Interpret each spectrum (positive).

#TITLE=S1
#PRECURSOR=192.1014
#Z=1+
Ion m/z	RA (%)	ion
76.0398	13	C2H6NO2+
86.0968	1
91.0546	24	C7H7+
105.0337	1	C7H5O+
105.0701	2	C8H9+
110.9756	1
113.0361	2
128.9858	3
135.0439	4	C8H7O2+
146.9962	7
150.0912	3	C9H12NO+
165.0066	1
178.0860	1	C10H12NO2+
189.0430	3
192.1016	100	C11H14NO2+ (precursor)
$$$$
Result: Composition C11H14NO2+; not identified further. RT 1.8 min.

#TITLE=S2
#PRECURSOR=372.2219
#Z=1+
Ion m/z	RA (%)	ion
86.0969	10
89.0602	100	C4H9O2+
90.0634	6
133.0860	71	C6H13O3+
134.0892	6
177.1120	20	C8H17O4+
205.1069	4
239.1489	4	C10H23O6+
327.2010	36	C14H31O8+
328.2046	8
355.1953	10	C15H31O9+
$$$$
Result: Composition C15H34NO9+; not identified further. RT 2.1 min.

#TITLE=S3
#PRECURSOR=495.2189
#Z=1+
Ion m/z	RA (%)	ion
86.0970	7
87.0446	8	C4H7O2+
89.0602	80	C4H9O2+
90.0636	4
98.9846	9	H4O4P+
124.9999	100	C2H6O4P+
133.0859	47	C6H13O3+
169.0259	36	C4H10O5P+
177.1121	12	C8H17O4+
213.0522	9	C6H14O6P+
257.0778	7	C8H18O7P+
301.1048	6	C10H22O8P+
365.1483	5
371.1648	10
375.1983	23
376.2010	5
$$$$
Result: C18H40O13P+; most likely C18H39O13P as [M+H]+. No structure assigned. RT 1.8 min.
Possible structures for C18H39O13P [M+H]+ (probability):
- O=P(O)(O)OCCOCCOCCOCCOCCOCCOCCOCCOCCO (in silico), p=19%
- tris[2-[2-(2-hydroxyethoxy)ethoxy]ethyl] phosphate, O=P(OCCOCCOCCO)(OCCOCCOCCO)OCCOCCOCCO, p=5%
- none of these, p=76%

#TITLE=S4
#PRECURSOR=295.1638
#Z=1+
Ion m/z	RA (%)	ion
84.0813	7	C5H10N+
86.0969	13	C5H12N+
87.0445	5
89.0601	6
91.0556	6
114.0664	6
119.0494	6	C8H7O+
120.0809	7	C8H10N+
136.0757	100	C8H10NO+
137.0792	9
$$$$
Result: Formula C15H22N2O4, ion [M+H]+. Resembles H-Tyr-Leu-OH (CC(C)CC(NC(=O)C(N)Cc1ccc(O)cc1)C(=O)O) but not peak for peak; possibly an isomer. The isomer H-Tyr-Ile-OH (CCC(C)C(NC(=O)C(N)Cc1ccc(O)cc1)C(=O)O) fits about as well. RT 1.8 min.

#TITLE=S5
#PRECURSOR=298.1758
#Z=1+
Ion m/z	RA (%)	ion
84.0813	3	C5H10N+
86.0969	4	C5H12N+
87.0445	2	C4H7O2+
89.0602	3
93.0703	2	C7H9+
103.0393	2	C4H7O3+
114.0664	29	C4H8N3O+
127.0502	2	C5H7N2O2+
133.0857	2
140.0453	4	C5H6N3O2+
185.1167	2	C10H17O3+
208.1443	3	C11H18N3O+
252.1339	12	C12H18N3O3+
262.1547	4	C14H20N3O2+
266.1495	3	C13H20N3O3+
280.1652	45	C14H22N3O3+
281.1674	8
298.1758	100	C14H24N3O4+ (precursor)
$$$$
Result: Level 4: C14H23N3O4 | [M+H]+. RT 1.9 min.

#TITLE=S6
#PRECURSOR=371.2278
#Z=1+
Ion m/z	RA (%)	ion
87.0445	7	C4H7O2+
89.0602	100	C4H9O2+
90.0634	5
103.0393	21	C4H7O3+
133.0859	58	C6H13O3+
134.0892	5
177.1119	13	C8H17O4+
371.2271	5	C16H35O9+ (precursor)
$$$$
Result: Composition C16H35O9+; not identified further. Likely class: Organooxygen compounds. May be an in-source fragment. RT 1.9 min.

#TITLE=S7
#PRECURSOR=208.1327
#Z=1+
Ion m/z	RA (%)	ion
84.0813	6	C5H10N+
86.0969	10	C5H12N+
92.0499	6	C6H6N+
116.9663	7
129.1022	4
149.0597	6	C9H9O2+
162.1274	4	C11H16N+
184.9690	4
190.1224	90	C12H16NO+
191.1258	16
208.1328	100	C12H18NO2+ (precursor)
$$$$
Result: Composition C12H18NO2+; not identified further. RT 1.8 min.

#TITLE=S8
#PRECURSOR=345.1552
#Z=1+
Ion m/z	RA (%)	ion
84.0813	7	C5H10N+
86.0969	15	C5H12N+
89.0602	20
105.0701	6	C8H9+
110.0715	100	C5H8N3+
111.0748	6
129.1023	4	C6H13N2O+
133.0859	13
156.0766	75	C6H10N3O2+
157.0805	6
187.1075	6	C8H15N2O3+
190.0860	6	C11H12NO2+
201.1232	4	C9H17N2O3+
215.1024	5	C9H15N2O4+
224.0662	18	C9H10N3O4+
265.0841	5
275.1095	5
299.1501	5	C16H19N4O2+
300.1222	5
327.1974	6
345.1549	28	C17H21N4O4+ (precursor)
$$$$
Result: Composition C17H21N4O4+; not identified further. RT 1.9 min.

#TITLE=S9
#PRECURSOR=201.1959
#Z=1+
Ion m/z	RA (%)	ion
86.0969	100	C5H12N+ (*CCCCCN)
87.1001	6
99.0807	10	C6H11O+ (*C(=O)CCCCC)
103.1232	11	C5H15N2+ (*NCCCCCN)
128.1070	4	C7H14NO+ (*CNC(=O)CCCCC)
184.1693	47	C11H22NO+
185.1728	7
201.1958	83	C11H25N2O+ (precursor)
$$$$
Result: C11H24N2O, [M+H]+, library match (level 2). SMILES C(C)CCCC(=O)NCCCCCN Isomers are not excluded. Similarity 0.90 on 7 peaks. RT 1.9 min.

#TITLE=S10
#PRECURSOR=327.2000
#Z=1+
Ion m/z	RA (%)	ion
89.0602	100	C4H9O2+ (*CCOCCO)
133.0859	66	C6H13O3+ (*CCOCCOCCO)
177.1120	21	C8H17O4+ (*CCOCCOCCOCCO)
195.1226	4	C8H19O5+ (*OCCOCCOCCOCCO)
205.1068	6
239.1487	4	C10H23O6+ (*OCCOCCOCCOCCOCCO)
283.1747	60	C12H27O7+
284.1779	7
311.1693	13	C13H27O8+
$$$$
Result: C14H30O8, seen as [M+H]+; assigned to heptaethylene glycol, OCCOCCOCCOCCOCCOCCOCCO. Likely class: Organooxygen compounds. RT 2.0 min.
Possible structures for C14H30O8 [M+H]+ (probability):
- heptaethylene glycol, OCCOCCOCCOCCOCCOCCOCCO, p=96%
- none of these, p=4%

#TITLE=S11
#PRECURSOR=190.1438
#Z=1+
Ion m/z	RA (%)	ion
88.0397	29	C3H6NO2+
93.0702	5	C7H9+
95.0859	36	C7H11+
109.1013	9	C8H13+
112.1122	70	C7H14N+
113.1155	6
119.0855	4	C9H11+
126.1277	11	C8H16N+
130.1225	100	C7H16NO+
131.1260	9
137.0959	12	C9H13O+
139.9819	4
154.1224	9	C9H16NO+
155.1064	6	C9H15O2+
161.0645	4
167.9767	8
172.1329	48	C9H18NO2+
173.1364	6
190.1435	28	C9H20NO3+ (precursor)
$$$$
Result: C9H20NO3+; most likely C9H19NO3 as [M+H]+. No structure assigned. Likely class: Carboxylic acids and derivatives. RT 1.7 min.
Possible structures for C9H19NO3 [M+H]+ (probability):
- CCCCCC(O)C(N)CC(=O)O (in silico), p=13%
- none of these, p=87%

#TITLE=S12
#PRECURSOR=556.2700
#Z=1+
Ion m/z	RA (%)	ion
86.0969	10
87.0445	8	C4H7O2+
89.0602	74	C4H9O2+
98.9846	6	H4O4P+
124.9999	100	C2H6O4P+
129.1039	8
133.0860	43	C6H13O3+
169.0260	39	C4H10O5P+
177.1122	13	C8H17O4+
213.0525	12	C6H14O6P+
257.0778	9	C8H18O7P+
301.1043	8	C10H22O8P+
345.1302	5
539.2461	95	C20H44O14P+
540.2495	26
$$$$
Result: C20H47NO14P+; most likely C20H43O14P as [M+NH4]+. No structure assigned. Likely class: Organic phosphoric acids and derivatives. RT 1.9 min.
Possible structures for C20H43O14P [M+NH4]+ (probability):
- O=P(O)(O)OCCOCCOCCOCCOCCOCCOCCOCCOCCOCCO (in silico), p=14%
- O=P(O)(OCCOCCOCCOCCOCCO)OCCOCCOCCOCCOCCO (in silico), p=5%
- none of these, p=81%

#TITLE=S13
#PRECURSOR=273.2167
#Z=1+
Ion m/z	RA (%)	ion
84.0813	9	C5H10N+
86.0969	100	C5H12N+
87.1001	6
103.1233	5	C5H15N2+
170.1174	10	C9H16NO2+
237.1958	20	C14H25N2O+
238.1797	9	C14H24NO2+
255.1701	7
255.2064	11	C14H27N2O2+
256.1903	6	C14H26NO3+
273.2168	99	C14H29N2O3+ (precursor)
$$$$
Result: C14H29N2O3+; most likely C14H28N2O3 as [M+H]+. No structure assigned. Likely class: Fatty Acyls. RT 2.0 min.
Possible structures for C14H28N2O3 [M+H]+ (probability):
- NCCCCCNC(=O)CCCCCCCC(=O)O (in silico), p=20%
- none of these, p=80%

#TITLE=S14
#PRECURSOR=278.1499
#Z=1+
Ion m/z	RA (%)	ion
84.0813	5	C5H10N+
86.0969	13	C5H12N+
87.0445	5	C4H7O2+
89.0602	6
95.0859	4	C7H11+
103.0393	11	C4H7O3+
126.0220	6
129.1022	7	C6H13N2O+
131.0704	4	C6H11O3+
149.0233	4	C8H5O3+
149.0582	4
232.1444	10	C13H18N3O+
260.0944	6
260.1390	88	C14H18N3O2+
261.1419	16
278.1496	100	C14H20N3O3+ (precursor)
$$$$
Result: Tentative composition C14H20N3O3+. RT 1.9 min.

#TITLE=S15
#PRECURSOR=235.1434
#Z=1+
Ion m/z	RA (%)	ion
84.0813	4	C5H10N+
86.0969	12	C5H12N+
103.0394	6
105.0338	100	C7H5O+
106.0371	9
131.0703	4
190.1223	4	C12H16NO+
217.1333	5	C13H17N2O+
218.1175	7	C13H16NO2+
235.1439	54	C13H19N2O2+ (precursor)
$$$$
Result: Composition C13H19N2O2+; not identified further. RT 1.9 min.

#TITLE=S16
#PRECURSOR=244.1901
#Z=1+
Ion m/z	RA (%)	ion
79.0549	3	C6H7+
81.0704	5	C6H9+
83.0868	3
84.0813	7	C5H10N+
86.0969	21	C5H12N+
93.0703	3	C7H9+
95.0859	10	C7H11+
97.1015	6	C7H13+
107.0858	8	C8H11+
109.1014	18	C8H13+
113.0599	3	C6H9O2+
124.1121	4	C8H14N+
125.0962	9	C8H13O+
129.1038	4
135.0804	4
152.1068	7
153.0909	6
170.1173	32	C9H16NO2+
171.1231	4
184.1330	16	C10H18NO2+
188.1279	3	C9H18NO3+
189.1120	6
223.0275	9
226.1799	21	C13H24NO2+
227.1835	4
228.1628	8
241.0379	10
244.1903	100	C13H26NO3+ (precursor)
$$$$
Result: C13H26NO3+; most likely C13H25NO3 as [M+H]+. No structure assigned. RT 2.1 min.

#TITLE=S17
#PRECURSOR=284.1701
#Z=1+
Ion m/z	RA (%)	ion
86.0969	5
89.0602	100	C4H9O2+
90.0634	5
114.0664	41
116.0708	4
133.0859	73	C6H13O3+
134.0892	6
151.0964	7	C6H15O4+
177.1120	11	C8H17O4+
195.1228	4	C8H19O5+
239.1486	89	C10H23O6+
240.1520	12
267.1439	13	C11H23O7+
$$$$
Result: C11H26NO7+; most likely C11H22O7 as [M+NH4]+. No structure assigned. RT 1.7 min.
Possible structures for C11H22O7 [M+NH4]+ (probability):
- O=COCCOCCOCCOCCOCCO (in silico), p=21%
- none of these, p=79%

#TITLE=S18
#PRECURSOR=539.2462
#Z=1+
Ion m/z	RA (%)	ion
86.0968	5
87.0445	9	C4H7O2+
89.0601	73	C4H9O2+
90.0633	4
98.9845	8	H4O4P+
124.9999	100	C2H6O4P+
133.0859	41	C6H13O3+
169.0258	35	C4H10O5P+
177.1118	11	C8H17O4+
213.0521	9	C6H14O6P+
257.0782	10	C8H18O7P+
301.1042	5	C10H22O8P+
419.2242	25
420.2284	6
539.2478	26	C20H44O14P+ (precursor)
$$$$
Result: C20H44O14P+; most likely C20H43O14P as [M+H]+. No structure assigned. RT 1.9 min.
Possible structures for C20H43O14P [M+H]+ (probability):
- O=P(O)(O)OCCOCCOCCOCCOCCOCCOCCOCCOCCOCCO (in silico), p=9%
- O=P(O)(OCCOCCOCCOCCOCCO)OCCOCCOCCOCCOCCO (in silico), p=8%
- none of these, p=83%

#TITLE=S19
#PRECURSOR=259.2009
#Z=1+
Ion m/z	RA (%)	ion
84.0812	21	C5H10N+
86.0969	11	C5H12N+
97.1015	3	C7H13+
125.0961	6	C8H13O+
128.0706	4	C6H10NO2+
129.1022	10	C6H13N2O+
130.0861	3	C6H12NO2+
147.1125	4	C6H15N2O2+
152.1067	3
170.1172	10	C9H16NO2+
187.1329	4	C10H19O3+
189.1119	9
196.1330	12	C11H18NO2+
200.1642	4	C11H22NO2+
214.1434	10	C11H20NO3+
214.1782	3
223.1801	21	C13H23N2O+
224.1640	13	C13H22NO2+
241.1907	13	C13H25N2O2+
242.1745	71	C13H24NO3+
243.1779	13
259.2012	100	C13H27N2O3+ (precursor)
$$$$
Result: C13H27N2O3+; most likely C13H26N2O3 as [M+H]+. No structure assigned. RT 1.8 min.
Possible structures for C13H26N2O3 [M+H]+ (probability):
- NCCCCNC(=O)CCCCCCCC(=O)O (in silico), p=18%
- none of these, p=82%

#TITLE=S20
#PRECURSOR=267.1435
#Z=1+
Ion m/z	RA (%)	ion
84.0813	4
86.0970	5
87.0445	6	C4H7O2+
89.0602	100	C4H9O2+
90.0635	6
110.0714	5
133.0859	56	C6H13O3+
134.0891	4
151.0964	4	C6H15O4+
177.1121	6	C8H17O4+
191.0701	5
239.1486	20	C10H23O6+
250.1533	5
$$$$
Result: C11H23O7+; most likely C11H22O7 as [M+H]+. No structure assigned. RT 1.7 min.
Possible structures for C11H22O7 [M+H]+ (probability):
- O=COCCOCCOCCOCCOCCO (in silico), p=20%
- none of these, p=80%

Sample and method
Organism: Homo sapiens
Mass spectrometer: Q Exactive
Preparation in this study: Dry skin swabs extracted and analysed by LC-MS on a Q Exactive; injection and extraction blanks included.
Time: 16 days since placement
Material: skin swab, left hip (dry swab)
Clinical group: post rupture
Dataset: Swabs from Forensics Body Decomposition Project
Repository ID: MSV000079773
